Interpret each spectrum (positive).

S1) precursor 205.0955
(146.0582,0.091) = C9H8NO+ (C2H5NO lost), (159.0942,0.045), (170.0653,0.075), (188.0319,0.051), (188.0688,1.000) = C11H10NO2+ (NH3 lost), (189.0737,0.177), (205.0980,0.315) = precursor
Tryptophan, NC(Cc1c[nH]c2ccccc12)C(=O)O; C11H12N2O2, [M+H]+. No standard was run. Likely class: Indoles and derivatives. (p = 0.91). tR 1.3 min.
Ranked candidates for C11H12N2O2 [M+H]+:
- Tryptophan, NC(Cc1c[nH]c2ccccc12)C(=O)O: 91%
- something else: 9%

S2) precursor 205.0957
(146.0571,0.052), (159.0871,0.055), (170.0584,0.081) = C11H8NO+ (H2O + NH3 lost), (171.0541,0.046) = C10H7N2O+ (CH6O lost), (188.0697,1.000) = C11H10NO2+ (NH3 lost), (189.0736,0.115), (205.0961,0.215) = precursor
The ion is C11H13N2O2+. Likely class: Indoles and derivatives. (p = 1.00). tR 1.3 min.

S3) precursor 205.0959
(84.9366,0.035), (132.0842,0.038), (145.0655,0.037), (146.0595,0.162) = C9H8NO+ (C2H5NO lost), (159.0945,0.059), (160.0982,0.042), (170.0585,0.098) = C11H8NO+ (H2O + NH3 lost), (171.0696,0.040), (188.0245,0.045), (188.0684,1.000) = C11H10NO2+ (NH3 lost), (189.0722,0.070), (205.0979,0.143) = precursor
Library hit: Tryptophan; C11H12N2O2; [M+H]+; NC(Cc1c[nH]c2ccccc12)C(=O)O. Ambiguous: O=C(O)CNCc1c[nH]c2ccccc12 fits too. Compound class: Indoles and derivatives. tR 1.3 min.

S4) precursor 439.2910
(86.0911,0.047), (116.0715,0.037) = C5H10NO2+, (126.0567,0.018), (183.1467,0.096) = C10H19N2O+, (184.1489,0.034), (186.1393,0.021), (209.0986,0.015), (211.0979,0.022), (211.1422,0.273) = C11H19N2O2+, (212.1434,0.019), (229.1509,0.097), (230.1534,0.045), (231.1678,0.012) = C11H23N2O3+, (239.0834,0.010), (244.1621,0.014) = C11H22N3O3+, (255.1679,0.014), (269.0337,0.010), (306.1272,0.010), (324.2262,0.098) = C17H30N3O3+, (325.2291,0.022), (326.2052,0.024) = C16H28N3O4+, (327.1993,0.017) = C15H27N4O4+, (328.2348,0.013), (338.9930,0.013), (376.8866,0.015), (391.1785,0.019), (394.1718,0.010), (439.2877,1.000) = precursor
Ion C22H39N4O5+, likely [M+H]+ of C22H38N4O5; structure open. Likely class: Polypeptides. (p = 0.90). tR 2.9 min.
Ranked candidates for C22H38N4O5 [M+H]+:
- CC(C)CC(N)C(=O)N1CCCC1C(=O)NC(CC(C)C)C(=O)N1CCCC1C(=O)O (in silico): 7%
- CCC(C)C(N)C(=O)N1CCCC1C(=O)NC(CC(C)C)C(=O)N1CCCC1C(=O)O (in silico): 4%
- CCC(C)C(NC(=O)C1CCCN1C(=O)C(N)CC(C)C)C(=O)N1CCCC1C(=O)O (in silico): 3%
- something else: 86%

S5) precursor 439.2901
(86.0954,0.013) = C5H12N+, (98.0550,0.008), (116.0706,0.012) = C5H10NO2+, (155.1509,0.010), (183.1464,0.127) = C10H19N2O+, (184.1479,0.024), (185.1659,0.012) = C10H21N2O+, (211.1436,0.238) = C11H19N2O2+, (212.1443,0.033), (215.1367,0.008), (225.1540,0.010) = C7H21N4O4+, (229.1059,0.015), (229.1519,0.113) = C11H21N2O3+, (230.1455,0.015), (235.1101,0.008), (252.1197,0.007), (296.2441,0.008), (317.2042,0.010) = C15H29N2O5+, (324.2293,0.091), (325.2350,0.040), (326.2070,0.038), (327.2000,0.010) = C15H27N4O4+, (381.9908,0.009), (385.1838,0.009), (439.2896,1.000) = precursor
Ion C22H39N4O5+, likely [M+H]+ of C22H38N4O5; structure open. Likely class: Polypeptides. (p = 0.94). tR 3.0 min.
Ranked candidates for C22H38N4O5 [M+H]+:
- CC(C)CC(N)C(=O)N1CCCC1C(=O)NC(CC(C)C)C(=O)N1CCCC1C(=O)O (in silico): 7%
- CCC(C)C(N)C(=O)N1CCCC1C(=O)NC(CC(C)C)C(=O)N1CCCC1C(=O)O (in silico): 4%
- CCC(C)C(NC(=O)C1CCCN1C(=O)C(N)CC(C)C)C(=O)N1CCCC1C(=O)O (in silico): 3%
- something else: 86%

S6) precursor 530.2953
(127.0842,0.050), (155.0785,0.072), (229.1534,1.000) = C11H21N2O3+, (230.1559,0.103), (284.1373,0.038), (302.1478,0.102), (303.1515,0.047), (376.2168,0.093) = C15H30N5O6+, (399.1961,0.047), (530.2986,0.992) = precursor
Ion C27H40N5O6+, likely [M+H]+ of C27H39N5O6; structure open. Likely class: Polypeptides. (p = 0.99). tR 3.2 min.
Ranked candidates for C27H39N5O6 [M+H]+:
- CCC(C)C(NC(=O)C1CCCN1C(=O)C(Cc1ccccc1)NC(=O)C1CCCN1C(=O)CN)C(=O)O: 45%
- CC(C)CC(NC(=O)C1CCCN1C(=O)C(Cc1ccccc1)NC(=O)C1CCCN1C(=O)CN)C(=O)O: 14%
- something else: 41%

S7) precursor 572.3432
(98.0633,0.032), (125.0599,0.043) = C7H9O2+, (126.0360,0.040), (153.1368,0.045) = C9H17N2+, (157.0748,0.042) = C10H9N2+, (166.0137,0.036) = C7H4NO4+, (169.1324,0.207) = C9H17N2O+, (170.1321,0.042), (195.1103,0.089), (197.1256,0.241), (198.1354,0.042) = C8H16N5O+, (217.1331,0.091) = C13H17N2O+, (245.1249,0.139), (257.1379,0.037), (263.0982,0.047) = C8H15N4O6+, (263.1279,0.037), (273.8088,0.033), (279.1671,0.094), (294.1906,0.033), (305.1315,0.035) = C24H17+, (310.1414,0.034), (342.1730,0.057) = C14H24N5O5+, (343.1790,0.047) = C18H23N4O3+, (344.1816,0.035), (349.1241,0.079), (360.1839,0.047) = C14H26N5O6+, (365.2154,0.033) = C18H29N4O4+, (376.2250,0.332), (377.2173,0.074), (386.2086,0.037) = C21H28N3O4+, (441.2539,0.037) = C29H33N2O2+, (473.2757,0.467) = C25H37N4O5+ (C5H9NO lost), (474.2771,0.154), (525.7633,0.061), (555.3208,0.037) = C30H43N4O6+ (NH3 lost), (572.3452,1.000) = precursor
Ion C30H46N5O6+, likely [M+H]+ of C30H45N5O6; structure open. Likely class: Polypeptides. (p = 0.95). tR 3.3 min.
Ranked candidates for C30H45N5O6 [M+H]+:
- CC(C)CC(NC(=O)C(Cc1ccccc1)NC(=O)C1CCCN1C(=O)C1CCCN1C(=O)C(N)C(C)C)C(=O)O: 45%
- CCC(C)C(NC(=O)C(Cc1ccccc1)NC(=O)C1CCCN1C(=O)C1CCCN1C(=O)C(N)C(C)C)C(=O)O (in silico): 4%
- something else: 51%

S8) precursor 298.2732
(95.0870,0.118), (139.1182,0.034), (238.9508,0.039), (239.2341,0.323) = C16H31O+ (C2H5NO lost), (240.1248,0.045), (240.2397,0.084), (253.1312,0.044), (257.2468,1.000) = C16H33O2+ (C2H3N lost), (258.2573,0.054), (275.1918,0.040), (275.2692,0.052), (276.2480,0.061)
The ion is C18H36NO2+. (p = 0.95). tR 7.6 min.

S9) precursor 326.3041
(97.0640,0.112) = C6H9O+, (97.1004,0.112) = C7H13+, (98.9205,0.047), (111.1120,0.076), (151.1502,0.093), (193.1977,0.102), (230.8620,0.130), (255.1054,0.067), (267.2658,0.397) = C18H35O+ (C2H5NO lost), (268.2622,0.127) = C17H34NO+ (C3H6O lost), (285.2768,1.000) = C18H37O2+ (C2H3N lost), (286.2852,0.177), (303.1212,0.056), (303.2763,0.134), (324.2080,0.037), (324.3232,0.089), (326.3046,0.125) = precursor
The ion is C20H40NO2+. (p = 0.94). tR 8.2 min.

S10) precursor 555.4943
(96.0452,0.076), (111.1161,0.105) = C8H15+, (168.1429,0.087), (243.1724,0.053) = C17H23O+, (244.1679,0.093), (255.1236,0.079), (257.2561,0.144), (285.2381,0.205) = C17H33O3+, (293.1312,0.098), (299.2257,0.059), (299.2579,0.938) = C18H35O3+, (300.2563,0.101), (300.2772,0.078), (313.2722,1.000) = C19H37O3+, (314.2776,0.279), (315.2649,0.057), (327.2856,0.310) = C20H39O3+, (328.2834,0.084), (329.2899,0.073), (369.7912,0.060), (431.1877,0.068), (493.3408,0.082), (534.5519,0.091), (537.4873,0.552) = C34H65O4+ (H2O lost), (537.6809,0.031), (538.4886,0.257), (539.5093,0.053), (540.5103,0.084), (552.4518,0.043), (552.5148,0.155), (552.5833,0.039), (553.3786,0.056), (553.5057,0.135)
Ion C34H67O5+, likely [M+H]+ of C34H66O5; structure open. Likely class: Glycerolipids. (p = 0.94). tR 9.1 min.

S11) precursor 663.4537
(143.0204,0.021), (175.1446,0.034), (251.0437,0.060), (252.0481,0.030), (267.1188,0.037), (307.0978,0.021), (327.0771,0.440), (328.0771,0.054), (364.1766,0.026), (365.2476,0.022), (383.1398,0.388) = C22H24O4P+, (384.1485,0.100), (424.8221,0.023), (435.2366,0.025), (439.1032,0.030), (439.2032,0.280) = C26H32O4P+, (440.1545,0.020), (440.2035,0.113), (441.2017,0.023), (495.1428,0.028), (495.2634,0.640) = C30H40O4P+, (496.2677,0.252), (497.2806,0.052), (551.3256,0.286) = C34H48O4P+, (552.3270,0.294), (553.3408,0.052) = C34H50O4P+, (607.2482,0.026), (607.3903,0.427) = C38H56O4P+ (C4H8 lost), (608.0374,0.025), (608.3890,0.138), (609.3765,0.021), (663.4512,1.000) = precursor
Neutral formula C42H63O4P ([M+H]+); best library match Tris(2,4-di-tert-butylphenyl)phosphate, SMILES CC(C)(C)c1ccc(OP(=O)(Oc2ccc(C(C)(C)C)cc2C(C)(C)C)Oc2ccc(C(C)(C)C)cc2C(C)(C)C)c(C(C)(C)C)c1. No standard was run, so an isomer is possible. (Organic acids and derivatives > Organic phosphoric acids and derivatives). tR 9.2 min.

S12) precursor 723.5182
(97.1013,0.047) = C7H13+, (137.0574,0.040) = C8H9O2+, (151.1472,0.049) = C11H19+, (299.2611,0.117), (300.2968,0.030), (324.1530,0.037), (327.2920,0.032), (381.1347,0.039), (383.1386,0.035), (434.0617,0.032), (435.2870,0.034), (439.1968,0.034), (453.2032,0.034), (483.3217,0.040), (495.2635,0.080), (505.3467,0.034), (523.4773,0.043), (524.4668,0.035), (551.3138,0.049), (551.4065,0.063) = C29H60O7P+, (551.5008,1.000) = C35H67O4+, (552.3297,0.038), (552.4063,0.056), (552.5073,0.407), (553.5047,0.144), (663.4599,0.118) = C35H68O9P+ (C3H8O lost), (664.4499,0.052), (721.4582,0.056)
Ion C38H76O10P+, likely [M+H]+ of C38H75O10P; structure open. Likely class: Glycerophospholipids. (p = 0.92). tR 9.5 min.

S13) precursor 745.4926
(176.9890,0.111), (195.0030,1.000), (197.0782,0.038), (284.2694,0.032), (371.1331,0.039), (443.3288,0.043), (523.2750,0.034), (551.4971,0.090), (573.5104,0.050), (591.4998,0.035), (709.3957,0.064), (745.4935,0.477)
Ion C38H75NaO10P+, likely [M+Na]+ of C38H75O10P; structure open. Likely class: Glycerophospholipids. (p = 0.91). tR 9.6 min.

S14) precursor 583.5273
(95.0845,0.135) = C7H11+, (97.1007,0.052) = C7H13+, (101.0709,0.071), (115.1043,0.077), (132.9594,0.083), (208.1065,0.069), (225.2155,0.086), (243.2296,0.077) = C15H31O2+, (282.2755,0.108), (299.1803,0.077), (299.2586,1.000) = C18H35O3+, (300.2614,0.241), (313.2701,0.158) = C19H37O3+, (327.2997,0.067), (329.2870,0.072), (341.2503,0.162), (341.3071,0.761) = C21H41O3+, (342.3070,0.316), (360.3164,0.044), (541.1299,0.057), (565.5160,0.424) = C36H69O4+ (H2O lost), (565.5626,0.072), (566.5201,0.387), (567.4948,0.034), (567.5375,0.040), (580.5210,0.069), (581.5316,0.167)
Best ion formula, uncertain: C36H71O5+. tR 9.6 min.

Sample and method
Sample origin: Staphylococcus aureus
MS platform: maXis
Material: bacterial isolate extract
Clinical group: atopic dermatitis
Extract: ethyl acetate/methanol 50/50, SPE Oasis HLB
Data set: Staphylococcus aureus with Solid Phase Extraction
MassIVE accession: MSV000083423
